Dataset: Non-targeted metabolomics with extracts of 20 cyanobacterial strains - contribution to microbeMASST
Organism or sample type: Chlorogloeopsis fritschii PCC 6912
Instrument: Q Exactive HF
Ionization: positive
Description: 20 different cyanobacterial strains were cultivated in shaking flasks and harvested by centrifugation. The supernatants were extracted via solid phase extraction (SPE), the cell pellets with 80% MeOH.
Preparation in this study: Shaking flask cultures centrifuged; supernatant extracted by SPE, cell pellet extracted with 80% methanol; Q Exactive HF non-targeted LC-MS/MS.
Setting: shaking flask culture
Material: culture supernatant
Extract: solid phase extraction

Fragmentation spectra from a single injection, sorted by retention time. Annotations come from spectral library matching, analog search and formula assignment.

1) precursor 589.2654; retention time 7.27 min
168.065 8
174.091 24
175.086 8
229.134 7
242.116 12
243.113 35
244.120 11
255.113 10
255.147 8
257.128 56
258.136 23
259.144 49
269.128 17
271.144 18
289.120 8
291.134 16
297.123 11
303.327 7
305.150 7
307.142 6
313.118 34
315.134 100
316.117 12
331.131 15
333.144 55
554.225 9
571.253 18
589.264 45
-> Not annotated.

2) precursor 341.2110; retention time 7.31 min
69.071 23 C5H9+
83.086 8 C6H11+
93.070 33 C7H9+
95.086 9 C7H11+
105.070 15 C8H9+
107.086 12 C8H11+
109.102 7 C8H13+
119.086 8 C9H11+
121.065 13 C8H9O+
121.101 11 C9H13+
131.086 20 C10H11+
133.101 10 C10H13+
135.081 12 C9H11O+
135.117 9 C10H15+
137.060 14 C8H9O2+
145.101 9 C11H13+ (C11H16O3 lost)
149.096 7 C10H13O+ (C12H16O2 lost)
157.101 7 C12H13+ (C10H16O3 lost)
159.080 31 C11H11O+ (C11H18O2 lost)
173.133 13 C13H17+ (C9H12O3 lost)
177.091 19 C11H13O2+ (C11H16O lost)
183.117 9 C14H15+ (C8H14O3 lost)
191.143 11 C13H19O+ (C9H10O2 lost)
211.112 19 C15H15O+ (C7H14O2 lost)
225.127 9
253.194 7
271.133 7 C17H19O3+ (C5H10 lost)
341.211 100 C22H29O3+ precursor
-> Composition C22H29O3+; not identified further.

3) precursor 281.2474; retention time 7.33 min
55.055 8 C4H7+
57.071 14 C4H9+
67.055 7 C5H7+
69.071 41 C5H9+
81.070 35 C6H9+
83.086 31 C6H11+ (C12H22O2 lost)
85.065 7 C5H9O+ (C13H24O lost)
93.070 17 C7H9+ (C11H24O2 lost)
95.086 100 C7H11+ (C11H22O2 lost)
97.102 8 C7H13+ (C11H20O2 lost)
107.086 21 C8H11+ (C10H22O2 lost)
109.101 27 C8H13+ (C10H20O2 lost)
113.096 57 C7H13O+ (C11H20O lost)
119.086 9 C9H11+ (C9H22O2 lost)
121.101 13 C9H13+ (C9H20O2 lost)
123.117 11 C9H15+ (C9H18O2 lost)
133.101 9 C10H13+ (C8H20O2 lost)
135.117 10 C10H15+ (C8H18O2 lost)
137.096 19 C9H13O+ (C9H20O lost)
137.132 8 C10H17+ (C8H16O2 lost)
147.117 8 C11H15+ (C7H18O2 lost)
149.132 21 C11H17+ (C7H16O2 lost)
151.112 9 C10H15O+ (C8H18O lost)
161.133 8
175.148 7
189.164 9
245.226 16 C18H29+ (2 H2O lost)
281.247 10 C18H33O2+ precursor
-> Composition C18H33O2+; not identified further. Likely class: Fatty Acyls.

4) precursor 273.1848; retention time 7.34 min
67.055 15 C5H7+
69.071 15 C5H9+
81.070 21 C6H9+ (C12H16O2 lost)
93.070 19 C7H9+ (C11H16O2 lost)
95.086 25 C7H11+ (C11H14O2 lost)
105.070 19 C8H9+ (C10H16O2 lost)
107.086 17 C8H11+ (C10H14O2 lost)
109.102 16 C8H13+ (C10H12O2 lost)
117.070 19 C9H9+ (C9H16O2 lost)
119.086 19 C9H11+ (C9H14O2 lost)
121.101 16 C9H13+ (C9H12O2 lost)
129.070 18 C10H9+ (C8H16O2 lost)
131.086 26 C10H11+ (C8H14O2 lost)
133.101 15 C10H13+ (C8H12O2 lost)
143.085 18 C11H11+ (C7H14O2 lost)
145.101 21 C11H13+ (C7H12O2 lost)
147.117 17 C11H15+ (C7H10O2 lost)
157.101 26 C12H13+ (C6H12O2 lost)
159.117 16 C12H15+ (C6H10O2 lost)
161.133 14 C12H17+ (C6H8O2 lost)
171.117 35 C13H15+ (C5H10O2 lost)
185.096 15 C13H13O+ (C5H12O lost)
185.133 15 C14H17+ (C4H8O2 lost)
199.112 15 C14H15O+ (C4H10O lost)
213.164 33 C16H21+ (C2H4O2 lost)
227.179 15
255.174 23 C18H23O+ (H2O lost)
273.185 100 C18H25O2+ precursor
-> Composition C18H25O2+; not identified further.

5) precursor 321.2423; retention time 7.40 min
55.055 17 C4H7+
57.071 17 C4H9+
67.055 29 C5H7+
69.071 39 C5H9+
81.070 84 C6H9+
83.086 31 C6H11+
93.070 25 C7H9+
95.086 83 C7H11+
97.102 22 C7H13+
105.070 18 C8H9+
107.086 32 C8H11+
109.102 62 C8H13+
111.044 26 C6H7O2+
119.086 25 C9H11+
121.102 29 C9H13+
123.044 100 C7H7O2+ (C13H26O lost)
123.117 52 C9H15+ (C11H18O3 lost)
133.101 24 C10H13+ (C10H20O3 lost)
135.117 19 C10H15+ (C10H18O3 lost)
137.133 33 C10H17+ (C10H16O3 lost)
141.055 16 C7H9O3+ (C13H24 lost)
145.101 17 C11H13+ (C9H20O3 lost)
147.081 19 C10H11O+ (C10H22O2 lost)
149.133 17 C11H17+ (C9H16O3 lost)
161.096 22 C11H13O+ (C9H20O2 lost)
161.132 15 C12H17+ (C8H16O3 lost)
165.091 15 C10H13O2+ (C10H20O lost)
303.232 15 C20H31O2+ (H2O lost)
-> C20H33O3+; most likely C20H32O3 as [M+H]+. No structure assigned.

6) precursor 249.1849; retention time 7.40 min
55.055 20 C4H7+ (C12H18O2 lost)
67.055 37 C5H7+ (C11H18O2 lost)
69.071 24 C5H9+ (C11H16O2 lost)
79.055 33 C6H7+ (C10H18O2 lost)
81.070 56 C6H9+ (C10H16O2 lost)
83.086 20 C6H11+ (C10H14O2 lost)
91.055 21 C7H7+ (C9H18O2 lost)
93.070 56 C7H9+ (C9H16O2 lost)
95.086 65 C7H11+ (C9H14O2 lost)
105.070 30 C8H9+ (C8H16O2 lost)
107.086 55 C8H11+ (C8H14O2 lost)
109.102 34 C8H13+ (C8H12O2 lost)
119.086 49 C9H11+ (C7H14O2 lost)
121.101 58 C9H13+ (C7H12O2 lost)
131.086 16 C10H11+ (C6H14O2 lost)
133.101 48 C10H13+ (C6H12O2 lost)
135.117 40 C10H15+ (C6H10O2 lost)
147.117 57 C11H15+ (C5H10O2 lost)
149.096 14
149.133 29 C11H17+ (C5H8O2 lost)
161.097 19
161.133 14 C12H17+ (C4H8O2 lost)
189.164 40 C14H21+ (C2H4O2 lost)
203.143 15
203.179 16 C15H23+ (CH2O2 lost)
213.164 22 C16H21+ (2 H2O lost)
231.174 28 C16H23O+ (H2O lost)
249.185 100 C16H25O2+ precursor
-> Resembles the [M+H]+ spectrum of 1-methyl-4-(6-methylhept-5-en-2-yl)-2,3-dioxabicyclo[2.2.2]oct-5-ene (CC(C)=CCCC(C)C12C=CC(C)(CC1)OO2, m/z 237.1849); the precursor differs by +C. (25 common, 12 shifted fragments) That gives C16H24O2 ([M+H]+). The formula is firmer than the structure.

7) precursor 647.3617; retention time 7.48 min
51.921 3
71.927 4
86.097 3
203.053 13 C6H12NaO6+
303.316 3
467.298 83 C24H44NaO7+ (C6H12O6 lost)
485.310 4 C24H46NaO8+ (C6H10O5 lost)
647.361 100 C30H56NaO13+ precursor
-> C30H56NaO13+; most likely C30H56O13 as [M+Na]+. No structure assigned.
Chance of each structure for C30H56O13 [M+Na]+: CCCCCCC(O)CCCCCCCCCCC(=O)OCC1(OC2OC(CO)C(O)C(O)C2O)OC(CO)C(O)C1O, p=6%; CCCCCCCCCCCCCCCCC(C(=O)O)C1(OC2(CO)OC(CO)C(O)C2O)OC(CO)C(O)C(O)C1O, p=4%; other, p=90%

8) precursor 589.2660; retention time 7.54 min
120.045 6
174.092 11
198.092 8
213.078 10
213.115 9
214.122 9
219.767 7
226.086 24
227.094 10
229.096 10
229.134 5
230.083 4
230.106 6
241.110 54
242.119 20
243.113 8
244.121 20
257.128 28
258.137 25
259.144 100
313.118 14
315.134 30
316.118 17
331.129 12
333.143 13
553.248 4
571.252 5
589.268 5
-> No confident match or formula.

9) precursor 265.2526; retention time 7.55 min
55.055 56 C4H7+
57.071 23 C4H9+
67.055 38 C5H7+ (C13H26O lost)
69.071 84 C5H9+ (C13H24O lost)
71.050 16 C4H7O+ (C14H26 lost)
71.086 9 C5H11+ (C13H22O lost)
79.055 14 C6H7+ (C12H26O lost)
81.070 88 C6H9+ (C12H24O lost)
83.086 54 C6H11+ (C12H22O lost)
85.065 13 C5H9O+ (C13H24 lost)
93.070 30 C7H9+ (C11H24O lost)
95.086 100 C7H11+ (C11H22O lost)
97.065 8 C6H9O+ (C12H24 lost)
97.102 61 C7H13+ (C11H20O lost)
107.086 30 C8H11+ (C10H22O lost)
109.102 64 C8H13+ (C10H20O lost)
111.081 9 C7H11O+ (C11H22 lost)
121.101 36 C9H13+ (C9H20O lost)
123.117 38 C9H15+ (C9H18O lost)
125.097 8 C8H13O+ (C10H20 lost)
135.117 25 C10H15+ (C8H18O lost)
137.133 19 C10H17+ (C8H16O lost)
139.112 8 C9H15O+ (C9H18 lost)
149.133 20 C11H17+ (C7H16O lost)
163.148 10
177.164 7 C13H21+ (C5H12O lost)
191.181 9 C14H23+ (C4H10O lost)
265.253 14 C18H33O+ precursor
-> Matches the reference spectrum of FA 18:1: C18H34O2, ion [M+H-H2O]+. Belongs to fatty acid.

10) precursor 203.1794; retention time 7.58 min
55.055 6 C4H7+ (C11H16 lost)
57.070 3 C4H9+ (C11H14 lost)
67.055 8 C5H7+ (C10H16 lost)
69.071 13 C5H9+ (C10H14 lost)
79.055 5 C6H7+ (C9H16 lost)
81.070 29 C6H9+ (C9H14 lost)
83.086 6 C6H11+ (C9H12 lost)
91.055 8 C7H7+ (C8H16 lost)
93.070 15 C7H9+ (C8H14 lost)
95.086 44 C7H11+ (C8H12 lost)
105.070 35 C8H9+ (C7H14 lost)
107.086 25 C8H11+ (C7H12 lost)
109.101 39 C8H13+ (C7H10 lost)
119.086 37 C9H11+ (C6H12 lost)
121.101 19 C9H13+ (C6H10 lost)
123.117 10 C9H15+ (C6H8 lost)
133.065 3
133.101 42 C10H13+ (C5H10 lost)
135.117 5 C10H15+ (C5H8 lost)
143.085 3
145.101 17 C11H13+ (C4H10 lost)
147.117 68 C11H15+ (C4H8 lost)
157.101 4
159.116 4 C12H15+ (C3H8 lost)
161.133 26 C12H17+ (C3H6 lost)
175.149 7 C13H19+ (C2H4 lost)
185.132 5
203.179 100 C15H23+ precursor
-> Composition C15H23+; not identified further.

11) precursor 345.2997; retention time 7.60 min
55.055 18 C4H7+
57.071 26 C4H9+
67.055 14 C5H7+
69.071 49 C5H9+
71.050 13
71.086 25 C5H11+
81.070 100 C6H9+
83.050 12
83.086 42 C6H11+
93.070 26 C7H9+
95.086 85 C7H11+
97.102 22 C7H13+
105.070 20
107.086 29 C8H11+
109.101 67 C8H13+
111.117 13 C8H15+
119.086 25 C9H11+
121.101 26 C9H13+
123.117 29 C9H15+
133.101 18 C10H13+
135.117 24 C10H15+
137.133 16 C10H17+
147.117 22 C11H15+ (C9H26O4 lost)
149.133 12 C11H17+ (C9H24O4 lost)
161.132 22 C12H17+ (C8H24O4 lost)
163.148 10
193.194 10
273.258 12
-> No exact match. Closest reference: MG 16:1 ([M+H]+ 329.2686), shifted by +16.0313 (+CH4). 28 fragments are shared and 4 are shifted. Ion C20H41O4+, neutral C20H40O4. Treat the relationship as a lead only.

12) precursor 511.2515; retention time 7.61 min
93.070 4 C7H9+
95.086 2
181.046 3
201.038 4 C6H10NaO6+
203.053 31 C6H12NaO6+
217.221 3
217.247 7
303.321 3
331.144 3
331.188 79 C18H28NaO4+ (C6H12O6 lost)
333.204 8 C18H30NaO4+ (C6H10O6 lost)
511.251 100 C24H40NaO10+ precursor
-> C24H40NaO10+; most likely C24H40O10 as [M+Na]+. No structure assigned.

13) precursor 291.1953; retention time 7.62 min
55.055 14 C4H7+
67.055 16 C5H7+
69.071 27 C5H9+
79.055 14 C6H7+
81.070 47 C6H9+
87.045 69
93.070 27 C7H9+ (C11H18O3 lost)
95.086 47 C7H11+ (C11H16O3 lost)
105.070 23 C8H9+ (C10H18O3 lost)
107.086 31 C8H11+ (C10H16O3 lost)
109.101 30 C8H13+ (C10H14O3 lost)
111.081 16
115.039 35
119.086 23 C9H11+ (C9H16O3 lost)
121.101 33 C9H13+ (C9H14O3 lost)
123.117 14 C9H15+ (C9H12O3 lost)
133.101 15 C10H13+ (C8H14O3 lost)
135.117 18 C10H15+ (C8H12O3 lost)
147.117 23 C11H15+ (C7H12O3 lost)
157.101 20 C12H13+ (C6H14O3 lost)
161.133 21 C12H17+ (C6H10O3 lost)
171.117 16 C13H15+ (C5H12O3 lost)
177.164 18
185.096 17
245.190 39 C17H25O+ (CH2O2 lost)
255.174 28 C18H23O+ (2 H2O lost)
273.185 100 C18H25O2+ (H2O lost)
291.195 29 C18H27O3+ precursor
-> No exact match. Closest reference: FA 18:2;O3 ([M+H-2H2O]+ 293.2111), shifted by -2.0157 (-H2). 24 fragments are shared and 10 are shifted. Ion formula C18H27O3+. The scaffold is a hypothesis.

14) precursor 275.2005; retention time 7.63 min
55.055 10 C4H7+
67.055 24 C5H7+
69.071 14 C5H9+
79.055 15 C6H7+ (C12H20O2 lost)
81.070 26 C6H9+ (C12H18O2 lost)
91.055 28 C7H7+ (C11H20O2 lost)
93.070 27 C7H9+ (C11H18O2 lost)
95.086 30 C7H11+ (C11H16O2 lost)
105.070 41 C8H9+ (C10H18O2 lost)
107.086 23 C8H11+ (C10H16O2 lost)
109.102 17 C8H13+ (C10H14O2 lost)
117.070 10 C9H9+ (C9H18O2 lost)
119.086 38 C9H11+ (C9H16O2 lost)
121.101 20 C9H13+ (C9H14O2 lost)
131.086 24 C10H11+ (C8H16O2 lost)
133.101 45 C10H13+ (C8H14O2 lost)
145.101 26 C11H13+ (C7H14O2 lost)
147.117 39 C11H15+ (C7H12O2 lost)
149.096 9 C10H13O+ (C8H14O lost)
159.117 21 C12H15+ (C6H12O2 lost)
161.133 19 C12H17+ (C6H10O2 lost)
173.133 15 C13H17+ (C5H10O2 lost)
183.117 10
201.127 10 C14H17O+ (C4H10O lost)
215.180 18 C16H23+ (C2H4O2 lost)
239.180 14 C18H23+ (2 H2O lost)
257.190 17 C18H25O+ (H2O lost)
275.201 100 C18H27O2+ precursor
-> Composition C18H27O2+; not identified further. Likely class: Fatty Acyls.

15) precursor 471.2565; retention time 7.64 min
69.070 2 C5H9+
74.097 2
81.070 4 C6H9+
85.029 2
85.065 2
93.070 2
95.086 3 C7H11+
107.086 2
109.101 2 C8H13+
111.081 4 C7H11O+
123.117 2 C9H15+
153.052 3 C6H10NaO3+
201.037 9 C6H10NaO6+
203.053 52 C6H12NaO6+
291.193 29 C16H28NaO3+ (C6H12O6 lost)
293.209 5 C16H30NaO3+ (C6H10O6 lost)
309.199 3
471.256 100 C22H40NaO9+ precursor
-> C22H40NaO9+; most likely C22H40O9 as [M+Na]+. No structure assigned.

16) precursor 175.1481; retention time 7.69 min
69.070 4 C5H9+ (C8H10 lost)
81.070 4 C6H9+ (C7H10 lost)
95.086 4 C7H11+ (C6H8 lost)
105.070 8 C8H9+ (C5H10 lost)
119.086 24 C9H11+ (C4H8 lost)
133.101 100 C10H13+ (C3H6 lost)
147.117 8 C11H15+ (C2H4 lost)
175.148 62 C13H19+ precursor
-> Composition C13H19+; not identified further.

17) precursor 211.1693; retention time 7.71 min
55.055 11 C4H7+ (C9H16O2 lost)
67.055 11 C5H7+ (C8H16O2 lost)
69.071 19 C5H9+ (C8H14O2 lost)
81.070 24 C6H9+ (C7H14O2 lost)
83.050 11 C5H7O+ (C8H16O lost)
83.086 15 C6H11+ (C7H12O2 lost)
85.065 10 C5H9O+ (C8H14O lost)
93.070 13 C7H9+ (C6H14O2 lost)
95.086 49 C7H11+ (C6H12O2 lost)
97.065 10 C6H9O+ (C7H14O lost)
107.086 23 C8H11+ (C5H12O2 lost)
109.065 14 C7H9O+ (C6H14O lost)
109.101 90 C8H13+ (C5H10O2 lost)
111.081 36 C7H11O+ (C6H12O lost)
119.086 40
121.101 29 C9H13+ (C4H10O2 lost)
123.081 45 C8H11O+ (C5H12O lost)
123.117 20 C9H15+ (C4H8O2 lost)
133.101 41 C10H13+ (C3H10O2 lost)
135.117 54 C10H15+ (C3H8O2 lost)
137.096 100 C9H13O+ (C4H10O lost)
147.117 9 C11H15+ (C2H8O2 lost)
149.133 18 C11H17+ (C2H6O2 lost)
151.148 14 C11H19+ (C2H4O2 lost)
165.127 13 C11H17O+ (C2H6O lost)
175.148 63 C13H19+ (2 H2O lost)
193.159 39 C13H21O+ (H2O lost)
211.169 25 C13H23O2+ precursor
-> Composition C13H23O2+; not identified further.

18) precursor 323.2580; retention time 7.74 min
55.055 18 C4H7+
57.071 17 C4H9+
67.055 25 C5H7+
69.070 64 C5H9+
71.050 14 C4H7O+
81.070 100 C6H9+
83.086 42 C6H11+
93.070 25 C7H9+
95.086 97 C7H11+
97.065 14 C6H9O+
97.101 24 C7H13+
107.086 56 C8H11+
109.102 86 C8H13+
111.117 17 C8H15+
115.039 22
119.086 18 C9H11+
121.101 47 C9H13+
123.117 66 C9H15+
125.060 77
133.101 17 C10H13+ (C10H22O3 lost)
135.117 41 C10H15+ (C10H20O3 lost)
137.133 49 C10H17+ (C10H18O3 lost)
149.132 25 C11H17+ (C9H18O3 lost)
153.091 13
167.107 17
181.123 15
305.248 28 C20H33O2+ (H2O lost)
323.258 14 C20H35O3+ precursor
-> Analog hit: FA 18:1;O2 | [M+H-H2O]+ | delta +26.0157 | +C2H2. (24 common, 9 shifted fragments) Ion formula C20H35O3+. Reads as C2H2 more (two carbons and a double bond). Treat the relationship as a lead only.

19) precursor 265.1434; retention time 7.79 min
55.055 25 C4H7+
57.071 23 C4H9+
67.055 31 C5H7+ (C10H14O4 lost)
69.070 62 C5H9+ (C10H12O4 lost)
81.070 72 C6H9+ (C9H12O4 lost)
83.086 28 C6H11+ (C9H10O4 lost)
93.070 43 C7H9+ (C8H12O4 lost)
95.086 74 C7H11+ (C8H10O4 lost)
107.086 50 C8H11+ (C7H10O4 lost)
109.065 25 C7H9O+ (C8H12O3 lost)
109.102 40 C8H13+ (C7H8O4 lost)
119.086 31 C9H11+ (C6H10O4 lost)
121.065 38 C8H9O+ (C7H12O3 lost)
121.101 47 C9H13+ (C6H8O4 lost)
133.101 28 C10H13+ (C5H8O4 lost)
135.081 26 C9H11O+ (C6H10O3 lost)
135.117 52 C10H15+ (C5H6O4 lost)
145.101 24 C11H13+ (C4H8O4 lost)
147.080 28 C10H11O+ (C5H10O3 lost)
163.075 49 C10H11O2+ (C5H10O2 lost)
163.148 21 C12H19+ (C3H2O4 lost)
191.070 89 C11H11O3+ (C4H10O lost)
195.065 100 C10H11O4+ (C5H10 lost)
209.081 67 C11H13O4+ (C4H8 lost)
217.125 26
229.122 22 C15H17O2+ (2 H2O lost)
247.133 41 C15H19O3+ (H2O lost)
265.143 85 C15H21O4+ precursor
-> Composition C15H21O4+; not identified further.

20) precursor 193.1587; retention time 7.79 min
55.055 9 C4H7+ (C9H14O lost)
67.055 8 C5H7+ (C8H14O lost)
69.071 15 C5H9+ (C8H12O lost)
71.050 12 C4H7O+ (C9H14 lost)
81.070 25 C6H9+ (C7H12O lost)
83.086 8 C6H11+ (C7H10O lost)
91.054 6 C7H7+ (C6H14O lost)
93.070 19 C7H9+ (C6H12O lost)
95.050 98 C6H7O+ (C7H14 lost)
95.086 32 C7H11+ (C6H10O lost)
97.102 11 C7H13+ (C6H8O lost)
105.070 12 C8H9+ (C5H12O lost)
107.086 24 C8H11+ (C5H10O lost)
109.065 34 C7H9O+ (C6H12 lost)
109.101 21 C8H13+ (C5H8O lost)
111.080 7 C7H11O+ (C6H10 lost)
119.086 30 C9H11+ (C4H10O lost)
121.101 14 C9H13+ (C4H8O lost)
123.081 23 C8H11O+ (C5H10 lost)
123.117 13 C9H15+ (C4H6O lost)
133.101 45 C10H13+ (C3H8O lost)
135.117 45 C10H15+ (C3H6O lost)
137.096 29 C9H13O+ (C4H8 lost)
147.117 14 C11H15+ (C2H6O lost)
149.133 16 C11H17+ (C2H4O lost)
151.112 11 C10H15O+ (C3H6 lost)
175.148 67 C13H19+ (H2O lost)
193.159 100 C13H21O+ precursor
-> Level 3: related to the [M+H-2H2O]+ ion of 12-Hydroxy lauric acid, O=C(O)CCCCCCCCCCCO, with +C (+12.0000 Da). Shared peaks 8, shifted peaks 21. Ion formula C13H21O+. The scaffold is a hypothesis.

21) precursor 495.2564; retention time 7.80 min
55.027 5
81.070 10 C6H9+
95.086 12 C7H11+
103.999 4
105.070 4 C8H9+
107.086 5 C8H11+
121.101 5 C9H13+
201.036 12
203.053 90 C6H12NaO6+
244.908 4
279.232 9 C18H31O2+
315.193 87
317.208 12
349.212 4
398.855 4
459.183 5
477.191 7
495.256 100 C24H40NaO9+ precursor
-> C24H40NaO9+; most likely C24H40O9 as [M+Na]+. No structure assigned.

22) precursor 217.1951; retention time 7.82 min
55.055 6 C4H7+ (C12H18 lost)
57.070 8 C4H9+ (C12H16 lost)
67.055 16 C5H7+ (C11H18 lost)
69.071 8 C5H9+ (C11H16 lost)
79.055 13 C6H7+ (C10H18 lost)
81.070 25 C6H9+ (C10H16 lost)
83.086 4 C6H11+ (C10H14 lost)
91.055 24 C7H7+ (C9H18 lost)
93.070 24 C7H9+ (C9H16 lost)
95.086 25 C7H11+ (C9H14 lost)
105.070 26 C8H9+ (C8H16 lost)
107.086 15 C8H11+ (C8H14 lost)
109.101 19 C8H13+ (C8H12 lost)
119.086 40 C9H11+ (C7H14 lost)
121.101 27 C9H13+ (C7H12 lost)
123.117 10 C9H15+ (C7H10 lost)
133.101 52 C10H13+ (C6H12 lost)
135.117 29 C10H15+ (C6H10 lost)
137.132 3 C10H17+ (C6H8 lost)
147.117 39 C11H15+ (C5H10 lost)
149.133 5 C11H17+ (C5H8 lost)
161.132 35 C12H17+ (C4H8 lost)
174.103 31
175.148 16 C13H19+ (C3H6 lost)
189.164 6 C14H21+ (C2H4 lost)
199.148 4
200.082 42
217.195 100 C16H25+ precursor
-> Composition C16H25+; not identified further.
